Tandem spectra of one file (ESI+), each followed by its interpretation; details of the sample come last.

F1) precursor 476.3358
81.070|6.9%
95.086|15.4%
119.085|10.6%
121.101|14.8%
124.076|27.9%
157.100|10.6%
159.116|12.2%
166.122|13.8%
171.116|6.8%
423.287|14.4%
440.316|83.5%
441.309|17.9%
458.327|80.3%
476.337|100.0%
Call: Ion formula C28H46NO5+; adduct and structure open. Retention time: 299 s.
Fragment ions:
- 81.070 C6H9+
- 95.086 C7H11+
- 119.085 C9H11+
- 121.101 C9H13+
- 124.076 C7H10NO+
- 157.100 C12H13+
- 159.116 C12H15+
- 166.122 C10H16NO+
- 171.116 C13H15+
- 423.287 C28H39O3+ (2 H2O + NH3 lost)
- 440.316 C28H42NO3+ (2 H2O lost)
- 458.327 C28H44NO4+ (H2O lost)
- 476.337 precursor

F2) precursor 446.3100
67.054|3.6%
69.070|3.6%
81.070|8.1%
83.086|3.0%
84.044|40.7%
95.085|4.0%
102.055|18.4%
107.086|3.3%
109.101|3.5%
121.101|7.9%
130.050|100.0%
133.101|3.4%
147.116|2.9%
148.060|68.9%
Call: Likely formula C23H43NO7 ([M+H]+, ion C23H44NO7+). Retention time: 299 s.
Structure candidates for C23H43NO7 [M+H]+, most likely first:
- CCCCCCCCC(O)C(O)CCCCCCCC(=O)NC(CCC(=O)O)C(=O)O (in silico), p=6%
- O=C(O)CCC(NC(=O)CC(O)CCCCCCCCCCCCCCCO)C(=O)O (in silico), p=5%
- CCCCCC(OC(=O)CCC(N)C(=O)O)C(O)CCCCCCCCCCC(=O)O, p=5%
- something else, p=84%
Fragment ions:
- 81.070 C6H9+
- 84.044 C4H6NO+
- 102.055 C4H8NO2+
- 121.101 C9H13+
- 130.050 C5H8NO3+
- 148.060 C5H10NO4+

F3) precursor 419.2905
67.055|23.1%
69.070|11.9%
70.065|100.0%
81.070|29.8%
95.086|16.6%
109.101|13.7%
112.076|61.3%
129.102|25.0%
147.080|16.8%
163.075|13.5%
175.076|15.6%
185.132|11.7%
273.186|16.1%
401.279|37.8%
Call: Level 4: C24H39N2O4+. Retention time: 303 s.
Fragment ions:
- 67.055 C5H7+
- 69.070 C5H9+
- 70.065 C4H8N+
- 81.070 C6H9+
- 95.086 C7H11+
- 109.101 C8H13+
- 112.076 C6H10NO+
- 129.102 C6H13N2O+
- 147.080 C10H11O+
- 163.075 C10H11O2+
- 175.076 C11H11O2+
- 185.132 C14H17+
- 273.186 C18H25O2+
- 401.279 C24H37N2O3+ (H2O lost)

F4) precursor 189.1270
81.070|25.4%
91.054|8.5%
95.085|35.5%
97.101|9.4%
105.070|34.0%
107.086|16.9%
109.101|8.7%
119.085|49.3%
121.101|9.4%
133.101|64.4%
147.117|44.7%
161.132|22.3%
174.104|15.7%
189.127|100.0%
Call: Ion formula C13H17O+; adduct and structure open. Retention time: 306 s.
Fragment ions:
- 81.070 C6H9+
- 91.054 C7H7+ (C6H10O lost)
- 95.085 C7H11+ (C6H6O lost)
- 97.101 C7H13+ (C6H4O lost)
- 105.070 C8H9+ (C5H8O lost)
- 107.086 C8H11+ (C5H6O lost)
- 109.101 C8H13+ (C5H4O lost)
- 119.085 C9H11+ (C4H6O lost)
- 121.101 C9H13+ (C4H4O lost)
- 133.101 C10H13+ (C3H4O lost)
- 147.117 C11H15+ (C2H2O lost)
- 161.132 C12H17+ (CO lost)
- 174.104 C12H14O+•
- 189.127 precursor

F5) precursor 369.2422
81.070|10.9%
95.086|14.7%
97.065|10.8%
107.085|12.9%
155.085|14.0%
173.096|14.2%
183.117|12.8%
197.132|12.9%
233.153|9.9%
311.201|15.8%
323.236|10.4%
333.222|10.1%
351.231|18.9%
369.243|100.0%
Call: Ion formula C24H33O3+; adduct and structure open. Retention time: 307 s.
Fragment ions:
- 81.070 C6H9+
- 95.086 C7H11+
- 97.065 C6H9O+
- 107.085 C8H11+
- 155.085 C12H11+
- 173.096 C12H13O+
- 183.117 C14H15+
- 197.132 C15H17+
- 233.153 C15H21O2+
- 311.201 C21H27O2+ (C3H6O lost)
- 323.236 C23H31O+ (CH2O2 lost)
- 333.222 C24H29O+ (2 H2O lost)
- 351.231 C24H31O2+ (H2O lost)
- 369.243 precursor

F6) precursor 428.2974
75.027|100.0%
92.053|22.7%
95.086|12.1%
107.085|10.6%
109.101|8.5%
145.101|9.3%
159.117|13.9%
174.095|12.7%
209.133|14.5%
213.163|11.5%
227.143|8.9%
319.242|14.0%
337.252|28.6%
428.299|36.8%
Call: Tentative composition C27H42NOS+. Retention time: 309 s.
Fragment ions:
- 75.027 C3H7S+
- 92.053 C3H10NS+
- 95.086 C7H11+
- 107.085 C8H11+
- 109.101 C8H13+
- 145.101 C11H13+
- 159.117 C12H15+
- 174.095 C8H16NOS+
- 209.133 C16H17+
- 213.163 C16H21+
- 227.143 C16H19O+
- 319.242 C24H31+
- 337.252 C24H33O+ (C3H9NS lost)
- 428.299 precursor

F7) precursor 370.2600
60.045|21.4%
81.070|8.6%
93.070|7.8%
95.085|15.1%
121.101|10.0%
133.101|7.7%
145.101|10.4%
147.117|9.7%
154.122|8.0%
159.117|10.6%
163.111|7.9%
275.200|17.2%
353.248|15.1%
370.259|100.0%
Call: Ion formula C20H36NO5+; adduct and structure open. Retention time: 312 s.
Fragment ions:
- 60.045 C2H6NO+
- 81.070 C6H9+
- 93.070 C7H9+
- 95.085 C7H11+
- 121.101 C9H13+
- 133.101 C10H13+
- 145.101 C11H13+
- 147.117 C11H15+
- 154.122 C9H16NO+
- 159.117 C12H15+
- 163.111 C11H15O+
- 275.200 C18H27O2+ (C2H9NO3 lost)
- 370.259 precursor

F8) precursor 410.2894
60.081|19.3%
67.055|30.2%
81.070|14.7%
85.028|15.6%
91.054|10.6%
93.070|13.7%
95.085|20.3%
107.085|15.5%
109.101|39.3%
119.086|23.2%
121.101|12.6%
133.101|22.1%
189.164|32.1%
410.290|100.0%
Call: Ion formula C23H40NO5+; adduct and structure open. Retention time: 313 s.
Fragment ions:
- 60.081 C3H10N+
- 67.055 C5H7+
- 81.070 C6H9+
- 85.028 C4H5O2+
- 91.054 C7H7+
- 93.070 C7H9+
- 95.085 C7H11+
- 107.085 C8H11+
- 109.101 C8H13+
- 119.086 C9H11+
- 121.101 C9H13+
- 133.101 C10H13+
- 189.164 C14H21+
- 410.290 precursor

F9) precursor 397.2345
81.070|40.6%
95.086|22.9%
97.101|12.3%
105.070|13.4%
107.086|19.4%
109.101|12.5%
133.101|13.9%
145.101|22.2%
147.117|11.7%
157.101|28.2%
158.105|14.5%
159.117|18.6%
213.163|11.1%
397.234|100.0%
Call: Likely formula C23H34O4 ([M+Na]+, ion C23H34NaO4+). Retention time: 314 s.
Structure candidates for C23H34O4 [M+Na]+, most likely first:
- Androstenediol diacetate, CC(=O)OC1CCC2(C)C(=CCC3C2CCC2(C)C(OC(C)=O)CCC32)C1, p=22%
- CC(=O)OC1CCC2C3CC(OC(C)=O)C45CC4CCC5(C)C3CCC12C, p=4%
- 21-acetoxypregnenolone, CC(=O)OCC(=O)C1CCC2C3CC=C4CC(O)CCC4(C)C3CCC12C, p=3%
- something else, p=71%
Fragment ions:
- 81.070 C6H9+
- 95.086 C7H11+
- 97.101 C7H13+
- 105.070 C8H9+
- 107.086 C8H11+
- 109.101 C8H13+
- 133.101 C10H13+
- 145.101 C11H13+
- 147.117 C11H15+
- 157.101 C12H13+
- 159.117 C12H15+
- 213.163 C16H21+
- 397.234 precursor

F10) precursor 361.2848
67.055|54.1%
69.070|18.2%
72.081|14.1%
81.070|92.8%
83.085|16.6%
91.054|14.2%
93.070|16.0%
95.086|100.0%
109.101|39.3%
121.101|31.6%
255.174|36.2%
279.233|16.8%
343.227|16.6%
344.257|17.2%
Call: Tentative composition C22H37N2O2+. Retention time: 315 s.
Fragment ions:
- 67.055 C5H7+
- 69.070 C5H9+
- 72.081 C4H10N+
- 81.070 C6H9+
- 83.085 C6H11+
- 91.054 C7H7+
- 93.070 C7H9+
- 95.086 C7H11+
- 109.101 C8H13+
- 121.101 C9H13+
- 279.233 C18H31O2+ (C4H6N2 lost)
- 344.257 C22H34NO2+ (NH3 lost)

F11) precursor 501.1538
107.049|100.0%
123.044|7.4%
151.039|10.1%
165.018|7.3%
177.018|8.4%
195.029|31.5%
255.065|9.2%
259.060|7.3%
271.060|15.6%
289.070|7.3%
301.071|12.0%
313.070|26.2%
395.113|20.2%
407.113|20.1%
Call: Likely formula C29H24O8 ([M+H]+, ion C29H25O8+). Retention time: 316 s.
Structure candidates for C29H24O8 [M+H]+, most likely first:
- gericudranin D, O=C1c2c(O)c(Cc3ccc(O)cc3)c(O)c(Cc3ccc(O)cc3)c2OC(c2ccc(O)cc2)C1O, p=13%
- something else, p=87%
Fragment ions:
- 107.049 C7H7O+
- 123.044 C7H7O2+
- 151.039 C8H7O3+
- 165.018 C8H5O4+
- 177.018 C9H5O4+
- 195.029 C9H7O5+
- 255.065 C15H11O4+
- 259.060 C14H11O5+
- 271.060 C15H11O5+
- 289.070 C15H13O6+
- 301.071 C16H13O6+
- 313.070 C17H13O6+
- 395.113 C22H19O7+
- 407.113 C23H19O7+ (C6H6O lost)

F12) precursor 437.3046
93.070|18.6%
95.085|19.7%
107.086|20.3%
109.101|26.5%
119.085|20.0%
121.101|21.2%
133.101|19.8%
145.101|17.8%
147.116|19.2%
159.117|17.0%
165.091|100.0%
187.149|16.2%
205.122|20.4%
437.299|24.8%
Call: Ion formula C29H41O3+; adduct and structure open. Retention time: 318 s.
Fragment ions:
- 93.070 C7H9+
- 95.085 C7H11+
- 107.086 C8H11+
- 109.101 C8H13+
- 119.085 C9H11+
- 121.101 C9H13+
- 133.101 C10H13+
- 145.101 C11H13+
- 147.116 C11H15+
- 159.117 C12H15+
- 165.091 C10H13O2+
- 187.149 C14H19+
- 205.122 C13H17O2+

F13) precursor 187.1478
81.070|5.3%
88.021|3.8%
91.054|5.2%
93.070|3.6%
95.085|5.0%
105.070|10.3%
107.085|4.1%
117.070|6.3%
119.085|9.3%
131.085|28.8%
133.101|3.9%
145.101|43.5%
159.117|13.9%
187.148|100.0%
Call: Ion formula C14H19+; adduct and structure open. May be an in-source fragment of F12. Retention time: 320 s.
Fragment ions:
- 81.070 C6H9+
- 91.054 C7H7+ (C7H12 lost)
- 93.070 C7H9+ (C7H10 lost)
- 95.085 C7H11+ (C7H8 lost)
- 105.070 C8H9+ (C6H10 lost)
- 107.085 C8H11+ (C6H8 lost)
- 117.070 C9H9+ (C5H10 lost)
- 119.085 C9H11+ (C5H8 lost)
- 131.085 C10H11+ (C4H8 lost)
- 133.101 C10H13+ (C4H6 lost)
- 145.101 C11H13+ (C3H6 lost)
- 159.117 C12H15+ (C2H4 lost)
- 187.148 precursor

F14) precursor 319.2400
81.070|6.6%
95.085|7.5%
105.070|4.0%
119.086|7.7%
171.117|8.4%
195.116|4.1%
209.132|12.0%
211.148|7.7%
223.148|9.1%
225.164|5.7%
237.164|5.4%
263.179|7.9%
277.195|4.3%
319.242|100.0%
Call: Ion formula C24H31+; adduct and structure open. Retention time: 325 s.
Fragment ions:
- 81.070 C6H9+
- 95.085 C7H11+
- 105.070 C8H9+
- 119.086 C9H11+
- 171.117 C13H15+
- 195.116 C15H15+
- 209.132 C16H17+
- 211.148 C16H19+
- 223.148 C17H19+ (C7H12 lost)
- 225.164 C17H21+ (C7H10 lost)
- 237.164 C18H21+ (C6H10 lost)
- 263.179 C20H23+ (C4H8 lost)
- 277.195 C21H25+ (C3H6 lost)
- 319.242 precursor

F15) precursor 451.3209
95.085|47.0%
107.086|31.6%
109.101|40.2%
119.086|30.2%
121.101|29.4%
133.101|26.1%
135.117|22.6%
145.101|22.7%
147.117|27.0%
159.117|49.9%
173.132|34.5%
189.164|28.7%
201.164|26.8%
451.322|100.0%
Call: Ion formula C30H43O3+; adduct and structure open. Retention time: 326 s.
Fragment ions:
- 95.085 C7H11+
- 107.086 C8H11+
- 109.101 C8H13+
- 119.086 C9H11+
- 121.101 C9H13+
- 133.101 C10H13+
- 135.117 C10H15+
- 145.101 C11H13+
- 147.117 C11H15+
- 159.117 C12H15+
- 173.132 C13H17+
- 189.164 C14H21+
- 201.164 C15H21+
- 451.322 precursor

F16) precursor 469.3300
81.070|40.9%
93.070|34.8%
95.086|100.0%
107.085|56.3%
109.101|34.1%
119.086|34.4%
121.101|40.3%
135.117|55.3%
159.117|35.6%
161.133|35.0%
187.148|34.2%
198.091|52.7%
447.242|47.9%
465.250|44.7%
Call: Likely formula C30H44O4 ([M+H]+, ion C30H45O4+). Retention time: 326 s.
Structure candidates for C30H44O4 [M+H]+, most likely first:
- Ganoderic acid dm, CC(=CCCC(C)C1CCC2(C)C3=C(CCC12C)C1(C)CCC(=O)C(C)(C)C1CC3=O)C(=O)O, p=9%
- C=C(C)C1CCC2C(=CC3C(=C)C(C(C)CCC=C(C)C(=O)O)CCC32C)C1(C)CCC(=O)O, p=4%
- something else, p=87%
Fragment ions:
- 81.070 C6H9+
- 93.070 C7H9+
- 95.086 C7H11+
- 107.085 C8H11+
- 109.101 C8H13+
- 119.086 C9H11+
- 121.101 C9H13+
- 135.117 C10H15+
- 159.117 C12H15+
- 161.133 C12H17+
- 187.148 C14H19+

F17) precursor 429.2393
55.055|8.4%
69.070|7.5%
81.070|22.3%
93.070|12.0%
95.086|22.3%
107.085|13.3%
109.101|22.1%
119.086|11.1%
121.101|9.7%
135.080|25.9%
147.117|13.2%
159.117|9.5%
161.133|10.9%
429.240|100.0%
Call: Tentative composition C24H38KO4+. Retention time: 326 s.
Fragment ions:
- 55.055 C4H7+
- 69.070 C5H9+
- 81.070 C6H9+
- 93.070 C7H9+
- 95.086 C7H11+
- 107.085 C8H11+
- 109.101 C8H13+
- 119.086 C9H11+
- 121.101 C9H13+
- 135.080 C9H11O+
- 147.117 C11H15+
- 159.117 C12H15+
- 161.133 C12H17+
- 429.240 precursor

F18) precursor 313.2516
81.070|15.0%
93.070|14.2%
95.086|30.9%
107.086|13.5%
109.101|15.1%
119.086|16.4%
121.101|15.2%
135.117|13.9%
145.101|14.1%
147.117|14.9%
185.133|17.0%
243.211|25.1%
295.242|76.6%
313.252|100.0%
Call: Ion formula C22H33O+; adduct and structure open. Retention time: 326 s.
Fragment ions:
- 81.070 C6H9+
- 93.070 C7H9+
- 95.086 C7H11+
- 107.086 C8H11+
- 109.101 C8H13+
- 119.086 C9H11+
- 121.101 C9H13+
- 135.117 C10H15+
- 145.101 C11H13+
- 147.117 C11H15+
- 185.133 C14H17+
- 243.211 C18H27+ (C4H6O lost)
- 295.242 C22H31+ (H2O lost)
- 313.252 precursor

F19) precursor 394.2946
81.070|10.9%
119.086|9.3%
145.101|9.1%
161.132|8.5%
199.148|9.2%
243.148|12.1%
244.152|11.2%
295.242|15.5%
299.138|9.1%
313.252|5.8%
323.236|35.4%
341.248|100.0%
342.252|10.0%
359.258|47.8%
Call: Likely formula C23H36O4 ([M+NH4]+, ion C23H40NO4+). Class: Steroids and steroid derivatives. Retention time: 327 s.
Structure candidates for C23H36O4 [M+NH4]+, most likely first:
- Nor-3k, 7a-COOH, CC(CC(=O)O)C1CCC2C3C(O)CC4CC(=O)CCC4(C)C3CCC12C, p=9%
- CC(CC(=O)O)C1CCC2C3CC(O)C4CC(=O)CCC4(C)C3CCC12C, p=8%
- something else, p=83%
Fragment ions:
- 81.070 C6H9+
- 119.086 C9H11+
- 145.101 C11H13+
- 161.132 C12H17+
- 199.148 C15H19+
- 295.242 C22H31+ (CH9NO4 lost)
- 313.252 C22H33O+ (CH7NO3 lost)
- 323.236 C23H31O+ (H9NO3 lost)
- 341.248 C23H33O2+ (2 H2O + NH3 lost)
- 359.258 C23H35O3+ (H2O + NH3 lost)

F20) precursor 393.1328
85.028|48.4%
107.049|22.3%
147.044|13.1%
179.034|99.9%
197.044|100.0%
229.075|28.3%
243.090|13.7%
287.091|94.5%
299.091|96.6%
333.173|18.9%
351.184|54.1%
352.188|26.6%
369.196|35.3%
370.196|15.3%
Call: Likely formula C23H20O6 ([M+H]+, ion C23H21O6+). Retention time: 335 s.
Structure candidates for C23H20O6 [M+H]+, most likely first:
- Methylphelligrin B, COc1cc(O)c2c(c1Cc1ccccc1O)OC(c1ccc(O)cc1)CC2=O, p=7%
- methylphelligrin A, COc1cc2c(c(O)c1Cc1ccccc1O)C(=O)CC(c1ccc(O)cc1)O2, p=7%
- COc1cc(O)c(Cc2ccccc2O)c(O)c1C(=O)C=Cc1ccc(O)cc1, p=7%
- COc1cc(O)c(Cc2ccccc2O)c2c1C(=O)CC(c1ccc(O)cc1)O2 (in silico), p=5%
- something else, p=74%
Fragment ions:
- 85.028 C4H5O2+
- 107.049 C7H7O+
- 147.044 C9H7O2+
- 179.034 C9H7O4+
- 197.044 C9H9O5+
- 287.091 C16H15O5+
- 299.091 C17H15O5+ (C6H6O lost)

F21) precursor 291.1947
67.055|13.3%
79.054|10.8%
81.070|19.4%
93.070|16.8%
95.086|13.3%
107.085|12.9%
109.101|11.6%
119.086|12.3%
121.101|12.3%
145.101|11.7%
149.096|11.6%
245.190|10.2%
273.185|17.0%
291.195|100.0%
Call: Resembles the [M+H-H2O]+ spectrum of FA 18:4;O (m/z 275.2006); the precursor differs by +O. Ion formula C18H27O3+. Reads as an extra oxygen (hydroxylated or oxidized form). The scaffold is a hypothesis. Retention time: 340 s.
Fragment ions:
- 67.055 C5H7+
- 79.054 C6H7+
- 81.070 C6H9+
- 93.070 C7H9+
- 95.086 C7H11+
- 107.085 C8H11+
- 109.101 C8H13+
- 119.086 C9H11+
- 121.101 C9H13+
- 145.101 C11H13+
- 149.096 C10H13O+
- 245.190 C17H25O+ (CH2O2 lost)
- 273.185 C18H25O2+ (H2O lost)
- 291.195 precursor

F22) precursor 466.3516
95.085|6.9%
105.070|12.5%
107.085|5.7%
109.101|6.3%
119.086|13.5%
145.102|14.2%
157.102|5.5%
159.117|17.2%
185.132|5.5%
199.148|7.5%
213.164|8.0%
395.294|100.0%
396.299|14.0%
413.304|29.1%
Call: Ion formula C27H48NO5+; adduct and structure open. Retention time: 341 s.
Fragment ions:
- 95.085 C7H11+
- 105.070 C8H9+
- 107.085 C8H11+
- 109.101 C8H13+
- 119.086 C9H11+
- 145.102 C11H13+
- 157.102 C12H13+
- 159.117 C12H15+
- 185.132 C14H17+
- 199.148 C15H19+
- 213.164 C16H21+
- 395.294 C27H39O2+ (H9NO3 lost)
- 413.304 C27H41O3+ (2 H2O + NH3 lost)

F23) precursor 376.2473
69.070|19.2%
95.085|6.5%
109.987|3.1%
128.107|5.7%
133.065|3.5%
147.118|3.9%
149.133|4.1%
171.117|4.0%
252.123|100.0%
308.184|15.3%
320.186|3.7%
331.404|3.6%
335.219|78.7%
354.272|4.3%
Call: Ion formula C22H34NO4+; adduct and structure open. Retention time: 342 s.
Fragment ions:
- 69.070 C5H9+
- 95.085 C7H11+
- 128.107 C7H14NO+
- 149.133 C11H17+
- 171.117 C13H15+
- 252.123 C13H18NO4+

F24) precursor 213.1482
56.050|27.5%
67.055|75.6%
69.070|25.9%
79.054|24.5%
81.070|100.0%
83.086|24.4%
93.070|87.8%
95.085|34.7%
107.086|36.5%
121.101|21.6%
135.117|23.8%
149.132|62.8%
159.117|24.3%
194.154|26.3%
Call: Ion formula C12H21O3+; adduct and structure open. Retention time: 344 s.
Fragment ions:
- 67.055 C5H7+
- 69.070 C5H9+
- 79.054 C6H7+
- 81.070 C6H9+
- 83.086 C6H11+
- 93.070 C7H9+
- 95.085 C7H11+
- 107.086 C8H11+
- 121.101 C9H13+ (C3H8O3 lost)
- 135.117 C10H15+ (C2H6O3 lost)
- 149.132 C11H17+ (CH2O2 + H2O lost)
- 159.117 C12H15+ (3 H2O lost)

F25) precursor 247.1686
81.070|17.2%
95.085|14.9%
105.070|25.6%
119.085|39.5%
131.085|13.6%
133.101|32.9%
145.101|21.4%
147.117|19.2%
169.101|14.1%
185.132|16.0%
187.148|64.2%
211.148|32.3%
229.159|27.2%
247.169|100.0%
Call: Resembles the [M+H-H2O]+ spectrum of 7-methylidene-10-oxo-4-propan-2-ylundec-5-enoic acid (C=C(C=CC(CCC(=O)O)C(C)C)CCC(C)=O, m/z 235.1693); the precursor differs by +C. That gives C16H23O2+. The formula is firmer than the structure. Retention time: 345 s.
Fragment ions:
- 81.070 C6H9+
- 95.085 C7H11+
- 105.070 C8H9+
- 119.085 C9H11+
- 131.085 C10H11+
- 133.101 C10H13+
- 145.101 C11H13+
- 147.117 C11H15+
- 169.101 C13H13+ (C3H10O2 lost)
- 185.132 C14H17+ (C2H6O2 lost)
- 187.148 C14H19+ (C2H4O2 lost)
- 211.148 C16H19+ (2 H2O lost)
- 229.159 C16H21O+ (H2O lost)
- 247.169 precursor

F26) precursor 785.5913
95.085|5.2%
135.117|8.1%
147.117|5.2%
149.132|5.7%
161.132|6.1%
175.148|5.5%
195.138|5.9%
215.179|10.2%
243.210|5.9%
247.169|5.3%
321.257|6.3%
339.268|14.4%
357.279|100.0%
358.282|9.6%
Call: Ion formula C48H81O8+; adduct and structure open. Retention time: 345 s.
Structure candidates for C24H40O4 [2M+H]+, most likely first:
- Deoxycholic acid, CC(CCC(=O)O)C1CCC2C3CCC4CC(O)CCC4(C)C3CC(O)C12C, p=30%
- ChenoDeoxyCholic acid, CC(CCC(=O)O)C1CCC2C3C(O)CC4CC(O)CCC4(C)C3CCC12C, p=13%
- Hyodeoxycholic acid, CC(CCC(=O)O)C1CCC2C3CC(O)C4CC(O)CCC4(C)C3CCC12C, p=5%
- CC(CCC(=O)O)C1CCC2C3CCC4CC(O)CCC4(C)C3C(O)CC12C, p=4%
- 1beta,3alpha-Dihydroxy-5beta-cholan-24-oic Acid, CC(CCC(=O)O)C1CCC2C3CCC4CC(O)CC(O)C4(C)C3CCC12C, p=3%
- something else, p=45%
Fragment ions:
- 95.085 C7H11+
- 135.117 C10H15+
- 147.117 C11H15+
- 149.132 C11H17+
- 161.132 C12H17+
- 175.148 C13H19+
- 195.138 C12H19O2+
- 215.179 C16H23+
- 243.210 C18H27+
- 247.169 C16H23O2+
- 321.257 C24H33+
- 339.268 C24H35O+
- 357.279 C24H37O2+

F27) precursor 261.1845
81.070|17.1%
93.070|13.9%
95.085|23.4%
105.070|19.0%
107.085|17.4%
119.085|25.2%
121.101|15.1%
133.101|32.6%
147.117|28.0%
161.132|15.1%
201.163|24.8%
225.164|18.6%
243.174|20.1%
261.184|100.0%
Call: Ion formula C17H25O2+; adduct and structure open. Possibly formed in the source. Retention time: 346 s.
Fragment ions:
- 81.070 C6H9+
- 93.070 C7H9+
- 95.085 C7H11+
- 105.070 C8H9+
- 107.085 C8H11+
- 119.085 C9H11+
- 121.101 C9H13+
- 133.101 C10H13+
- 147.117 C11H15+
- 161.132 C12H17+
- 201.163 C15H21+ (C2H4O2 lost)
- 225.164 C17H21+ (2 H2O lost)
- 243.174 C17H23O+ (H2O lost)
- 261.184 precursor

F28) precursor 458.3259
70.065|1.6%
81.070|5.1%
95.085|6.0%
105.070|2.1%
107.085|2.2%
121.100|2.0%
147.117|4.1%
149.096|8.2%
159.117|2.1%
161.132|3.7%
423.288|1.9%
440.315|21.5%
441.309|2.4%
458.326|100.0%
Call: Ion formula C28H44NO4+; adduct and structure open. Retention time: 348 s.
Fragment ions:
- 70.065 C4H8N+
- 81.070 C6H9+
- 95.085 C7H11+
- 105.070 C8H9+
- 107.085 C8H11+
- 121.100 C9H13+
- 147.117 C11H15+
- 149.096 C10H13O+
- 159.117 C12H15+
- 161.132 C12H17+
- 423.288 C28H39O3+ (H2O + NH3 lost)
- 440.315 C28H42NO3+ (H2O lost)
- 458.326 precursor

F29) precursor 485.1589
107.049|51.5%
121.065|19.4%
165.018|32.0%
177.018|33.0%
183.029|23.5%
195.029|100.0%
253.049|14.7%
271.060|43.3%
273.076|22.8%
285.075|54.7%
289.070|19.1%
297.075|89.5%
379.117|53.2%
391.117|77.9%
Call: Likely formula C29H24O7 ([M+H]+, ion C29H25O7+). Retention time: 349 s.
Fragment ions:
- 107.049 C7H7O+
- 121.065 C8H9O+
- 165.018 C8H5O4+
- 177.018 C9H5O4+
- 183.029 C8H7O5+
- 195.029 C9H7O5+
- 253.049 C15H9O4+
- 271.060 C15H11O5+
- 273.076 C15H13O5+
- 285.075 C16H13O5+
- 289.070 C15H13O6+
- 297.075 C17H13O5+
- 379.117 C22H19O6+
- 391.117 C23H19O6+ (C6H6O lost)

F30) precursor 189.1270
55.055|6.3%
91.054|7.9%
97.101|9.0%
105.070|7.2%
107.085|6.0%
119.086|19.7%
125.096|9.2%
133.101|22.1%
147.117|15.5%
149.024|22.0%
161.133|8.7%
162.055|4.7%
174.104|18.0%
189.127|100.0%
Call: Ion formula C13H17O+; adduct and structure open. Retention time: 352 s.
Fragment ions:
- 55.055 C4H7+
- 91.054 C7H7+ (C6H10O lost)
- 97.101 C7H13+ (C6H4O lost)
- 105.070 C8H9+ (C5H8O lost)
- 107.085 C8H11+ (C5H6O lost)
- 119.086 C9H11+ (C4H6O lost)
- 125.096 C8H13O+ (C5H4 lost)
- 133.101 C10H13+ (C3H4O lost)
- 147.117 C11H15+ (C2H2O lost)
- 161.133 C12H17+ (CO lost)
- 174.104 C12H14O+•
- 189.127 precursor

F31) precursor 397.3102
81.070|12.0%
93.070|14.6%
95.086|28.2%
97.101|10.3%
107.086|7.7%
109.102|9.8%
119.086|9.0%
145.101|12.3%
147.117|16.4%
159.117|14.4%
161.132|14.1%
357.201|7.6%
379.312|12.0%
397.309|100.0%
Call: Ion formula C27H41O2+; adduct and structure open. Class: Steroids and steroid derivatives. Retention time: 352 s.
Structure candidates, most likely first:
- CC(CCCC(C)C1CCC2C3=CC=C4CC(O)CCC4(C)C3CCC21C)C(=O)O as [M+H-H2O]+, p=14%
- 3beta,7alpha-Dihydroxy-5-cholestenoate, CC(CCCC(C)C1CCC2C3C(O)C=C4CC(O)CCC4(C)C3CCC12C)C(=O)O as [M+H-2H2O]+, p=8%
- something else, p=78%
Fragment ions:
- 81.070 C6H9+
- 93.070 C7H9+
- 95.086 C7H11+
- 97.101 C7H13+
- 107.086 C8H11+
- 109.102 C8H13+
- 119.086 C9H11+
- 145.101 C11H13+
- 147.117 C11H15+
- 159.117 C12H15+
- 161.132 C12H17+
- 397.309 precursor

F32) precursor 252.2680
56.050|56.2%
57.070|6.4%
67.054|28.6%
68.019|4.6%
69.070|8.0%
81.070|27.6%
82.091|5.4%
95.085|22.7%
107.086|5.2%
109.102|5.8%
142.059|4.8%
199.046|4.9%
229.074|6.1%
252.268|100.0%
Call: Ion formula C17H34N+; adduct and structure open. Retention time: 353 s.
Fragment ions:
- 56.050 C3H6N+
- 57.070 C4H9+
- 67.054 C5H7+
- 69.070 C5H9+
- 81.070 C6H9+
- 95.085 C7H11+
- 107.086 C8H11+
- 109.102 C8H13+
- 252.268 precursor

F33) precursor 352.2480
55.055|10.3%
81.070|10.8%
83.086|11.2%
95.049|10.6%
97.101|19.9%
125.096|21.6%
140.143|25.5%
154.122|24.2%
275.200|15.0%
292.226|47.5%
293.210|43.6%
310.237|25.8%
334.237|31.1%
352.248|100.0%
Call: Ion formula C20H34NO4+; adduct and structure open. Retention time: 354 s.
Fragment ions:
- 55.055 C4H7+
- 81.070 C6H9+
- 83.086 C6H11+
- 95.049 C6H7O+
- 97.101 C7H13+
- 125.096 C8H13O+
- 140.143 C9H18N+
- 154.122 C9H16NO+
- 275.200 C18H27O2+ (C2H7NO2 lost)
- 292.226 C18H30NO2+ (C2H4O2 lost)
- 293.210 C18H29O3+ (C2H5NO lost)
- 310.237 C18H32NO3+ (C2H2O lost)
- 334.237 C20H32NO3+ (H2O lost)
- 352.248 precursor

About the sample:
Source: Homo sapiens
Instrument: Q Exactive
Preparation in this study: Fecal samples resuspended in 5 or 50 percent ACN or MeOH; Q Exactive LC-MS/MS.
Extract: 5% acetonitrile
Material: feces
Study: Fecal characterization test dataset
Keywords: feces
